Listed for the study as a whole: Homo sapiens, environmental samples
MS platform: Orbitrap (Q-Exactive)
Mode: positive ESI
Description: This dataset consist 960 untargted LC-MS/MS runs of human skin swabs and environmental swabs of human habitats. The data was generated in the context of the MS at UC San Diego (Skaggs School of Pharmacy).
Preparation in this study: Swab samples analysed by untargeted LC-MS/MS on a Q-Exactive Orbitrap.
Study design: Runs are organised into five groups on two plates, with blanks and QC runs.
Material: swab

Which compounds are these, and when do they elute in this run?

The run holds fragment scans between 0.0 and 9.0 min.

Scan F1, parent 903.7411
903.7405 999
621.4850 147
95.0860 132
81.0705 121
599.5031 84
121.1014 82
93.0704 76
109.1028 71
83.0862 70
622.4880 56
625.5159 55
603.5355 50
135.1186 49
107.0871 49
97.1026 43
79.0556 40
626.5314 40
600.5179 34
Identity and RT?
Likely formula C57H100O6 ([M+Na]+, ion C57H100NaO6+). Likely class: Glycerolipids. Elutes at 7.5 min.
Fragment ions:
- 81.0705 C6H9+
- 83.0862 C6H11+
- 93.0704 C7H9+
- 95.0860 C7H11+
- 121.1014 C9H13+
- 621.4850 C39H66NaO4+
- 625.5159 C39H70NaO4+
- 626.5314 C41H70O4+•
- 903.7405 precursor

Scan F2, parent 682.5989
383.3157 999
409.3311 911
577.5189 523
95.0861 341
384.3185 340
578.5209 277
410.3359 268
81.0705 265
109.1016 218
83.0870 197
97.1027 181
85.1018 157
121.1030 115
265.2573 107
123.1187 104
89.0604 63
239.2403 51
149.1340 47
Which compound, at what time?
Likely formula C41H76O6 ([M+NH4]+, ion C41H80NO6+). Likely class: Glycerolipids. Elutes at 6.6 min.
Fragment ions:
- 81.0705 C6H9+
- 85.1018 C6H13+
- 95.0861 C7H11+
- 109.1016 C8H13+
- 383.3157 C23H43O4+
- 409.3311 C25H45O4+
- 577.5189 C37H69O4+

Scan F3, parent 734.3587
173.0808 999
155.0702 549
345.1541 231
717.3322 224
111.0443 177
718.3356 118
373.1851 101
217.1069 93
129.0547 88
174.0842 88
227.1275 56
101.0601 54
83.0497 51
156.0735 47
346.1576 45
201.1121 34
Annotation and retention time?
Likely formula C34H52O16 ([M+NH4]+, ion C34H56NO16+). Likely class: Carboxylic acids and derivatives. Elutes at 5.1 min.
Fragment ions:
- 83.0497 C5H7O+
- 101.0601 C5H9O2+
- 111.0443 C6H7O2+
- 129.0547 C6H9O3+
- 155.0702 C8H11O3+
- 173.0808 C8H13O4+
- 217.1069 C10H17O5+
- 227.1275 C12H19O4+
- 345.1541 C16H25O8+
- 373.1851 C18H29O8+
- 717.3322 C34H53O16+ (loss of NH3)

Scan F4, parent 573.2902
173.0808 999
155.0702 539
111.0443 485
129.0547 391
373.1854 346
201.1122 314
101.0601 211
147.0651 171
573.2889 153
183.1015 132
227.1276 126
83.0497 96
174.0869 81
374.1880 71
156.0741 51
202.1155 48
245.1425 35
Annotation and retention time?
The ion is C28H45O12+. This ion alone may not settle the call. Elutes at 5.1 min.
Fragment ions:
- 83.0497 C5H7O+
- 101.0601 C5H9O2+
- 111.0443 C6H7O2+
- 129.0547 C6H9O3+
- 147.0651 C6H11O4+
- 155.0702 C8H11O3+
- 173.0808 C8H13O4+
- 183.1015 C10H15O3+
- 201.1122 C10H17O4+
- 227.1276 C12H19O4+
- 373.1854 C18H29O8+
- 573.2889 precursor

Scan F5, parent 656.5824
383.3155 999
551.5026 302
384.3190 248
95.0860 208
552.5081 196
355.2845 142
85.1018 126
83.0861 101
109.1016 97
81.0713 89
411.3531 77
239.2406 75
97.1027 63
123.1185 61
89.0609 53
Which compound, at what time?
Likely formula C39H74O6 ([M+NH4]+, ion C39H78NO6+). Elutes at 6.7 min.
Fragment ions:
- 83.0861 C6H11+
- 85.1018 C6H13+
- 95.0860 C7H11+
- 109.1016 C8H13+
- 355.2845 C21H39O4+
- 383.3155 C23H43O4+
- 551.5026 C35H67O4+

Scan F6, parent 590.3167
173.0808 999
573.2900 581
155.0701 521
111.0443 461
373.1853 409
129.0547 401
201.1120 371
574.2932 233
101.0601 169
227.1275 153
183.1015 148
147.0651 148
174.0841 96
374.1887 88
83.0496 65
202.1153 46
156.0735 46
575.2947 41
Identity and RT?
Likely formula C28H44O12 ([M+NH4]+, ion C28H48NO12+). Elutes at 5.1 min.
Fragment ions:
- 83.0496 C5H7O+
- 101.0601 C5H9O2+
- 111.0443 C6H7O2+
- 129.0547 C6H9O3+
- 147.0651 C6H11O4+
- 155.0701 C8H11O3+
- 173.0808 C8H13O4+
- 183.1015 C10H15O3+
- 201.1120 C10H17O4+
- 227.1275 C12H19O4+
- 373.1853 C18H29O8+
- 573.2900 C28H45O12+ (loss of NH3)
